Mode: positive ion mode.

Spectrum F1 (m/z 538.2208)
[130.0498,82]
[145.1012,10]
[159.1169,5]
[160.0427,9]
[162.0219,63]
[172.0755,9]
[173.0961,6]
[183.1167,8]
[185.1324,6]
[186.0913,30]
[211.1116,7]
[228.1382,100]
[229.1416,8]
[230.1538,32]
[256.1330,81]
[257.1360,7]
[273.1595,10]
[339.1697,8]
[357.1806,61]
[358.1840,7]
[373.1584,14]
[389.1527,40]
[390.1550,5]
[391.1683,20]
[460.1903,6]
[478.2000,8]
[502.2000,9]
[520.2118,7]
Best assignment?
Ion C25H36N3O8S+, likely [M+H]+ of C25H35N3O8S; structure open. Retention 4.2 min.
Annotated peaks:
  130.0498 = C5H8NO3+
  145.1012 = C11H13+
  159.1169 = C12H15+
  160.0427 = C6H10NO2S+
  162.0219 = C5H8NO3S+
  172.0755 = C11H10NO+
  173.0961 = C12H13O+
  183.1167 = C14H15+
  185.1324 = C14H17+
  186.0913 = C12H12NO+
  228.1382 = C15H18NO+
  230.1538 = C15H20NO+
  273.1595 = C16H21N2O2+
  339.1697 = C20H23N2O3+
  357.1806 = C20H25N2O4+
  373.1584 = C20H25N2O3S+
  389.1527 = C20H25N2O4S+
  391.1683 = C20H27N2O4S+
  460.1903 = C23H30N3O5S+ loss of C2H6O3
  478.2000 = C23H32N3O6S+ loss of C2H4O2
  502.2000 = C25H32N3O6S+ loss of 2 H2O
  520.2118 = C25H34N3O7S+ loss of H2O

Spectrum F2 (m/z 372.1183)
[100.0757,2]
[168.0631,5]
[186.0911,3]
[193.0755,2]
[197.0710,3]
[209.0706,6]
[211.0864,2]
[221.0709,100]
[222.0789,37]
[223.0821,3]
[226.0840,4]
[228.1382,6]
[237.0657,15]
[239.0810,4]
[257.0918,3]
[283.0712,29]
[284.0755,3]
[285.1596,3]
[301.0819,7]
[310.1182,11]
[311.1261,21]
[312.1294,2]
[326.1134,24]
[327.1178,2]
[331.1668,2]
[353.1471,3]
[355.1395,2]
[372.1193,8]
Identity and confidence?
Formula C18H17N3O6 ([M+H]+), rings plus double bonds: 12. No structure assigned. Retention 4.2 min.
Annotated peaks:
  209.0706 = C13H9N2O+
  221.0709 = C14H9N2O+
  222.0789 = C14H10N2O+•
  228.1382 = C15H18NO+
  237.0657 = C14H9N2O2+
  239.0810 = C14H11N2O2+
  283.0712 = C15H11N2O4+ loss of C3H7NO2
  301.0819 = C15H13N2O5+ loss of C3H5NO
  310.1182 = C17H16N3O3+ loss of CH2O3
  311.1261 = C17H17N3O3+•
  326.1134 = C17H16N3O4+ loss of CH2O2
  372.1193 = C18H18N3O6+ (precursor)

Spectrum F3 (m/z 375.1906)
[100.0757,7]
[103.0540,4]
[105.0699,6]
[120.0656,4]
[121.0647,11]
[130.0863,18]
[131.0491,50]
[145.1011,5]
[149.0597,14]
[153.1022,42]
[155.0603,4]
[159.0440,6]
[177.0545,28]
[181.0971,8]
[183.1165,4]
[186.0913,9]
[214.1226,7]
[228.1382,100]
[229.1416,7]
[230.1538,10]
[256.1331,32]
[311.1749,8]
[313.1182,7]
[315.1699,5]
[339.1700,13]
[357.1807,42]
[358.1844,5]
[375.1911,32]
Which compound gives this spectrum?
Ion C20H27N2O5+, likely [M+H]+ of C20H26N2O5; structure open. Retention 4.2 min.
Annotated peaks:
  100.0757 = C5H10NO+
  105.0699 = C8H9+
  121.0647 = C8H9O+
  130.0863 = C6H12NO2+
  131.0491 = C9H7O+
  145.1011 = C11H13+
  149.0597 = C9H9O2+
  153.1022 = C8H13N2O+
  159.0440 = C10H7O2+
  177.0545 = C10H9O3+
  181.0971 = C9H13N2O2+
  183.1165 = C14H15+
  186.0913 = C12H12NO+
  214.1226 = C14H16NO+
  228.1382 = C15H18NO+
  230.1538 = C15H20NO+
  256.1331 = C16H18NO2+
  311.1749 = C19H23N2O2+ loss of CH2O2 + H2O
  313.1182 = C17H17N2O4+ loss of C3H10O
  315.1699 = C18H23N2O3+ loss of C2H4O2
  339.1700 = C20H23N2O3+ loss of 2 H2O
  357.1807 = C20H25N2O4+ loss of H2O
  375.1911 = C20H27N2O5+ (precursor)

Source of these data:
Organism: Streptomyces sp.
Acquired on: Q Exactive
Study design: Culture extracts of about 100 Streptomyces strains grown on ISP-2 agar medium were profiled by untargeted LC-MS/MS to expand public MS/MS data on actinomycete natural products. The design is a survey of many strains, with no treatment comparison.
Run details: medium: ISP-2 agar; material: culture extract; method: C18 reversed phase, positive mode DDA, Q Exactive; time: 14 days; extract: methanol
Title: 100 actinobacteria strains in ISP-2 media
